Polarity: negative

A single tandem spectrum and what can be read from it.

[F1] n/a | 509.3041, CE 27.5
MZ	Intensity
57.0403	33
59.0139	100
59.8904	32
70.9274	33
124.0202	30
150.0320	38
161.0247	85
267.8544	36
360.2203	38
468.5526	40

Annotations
F1 (509.3041): No confident match or formula.
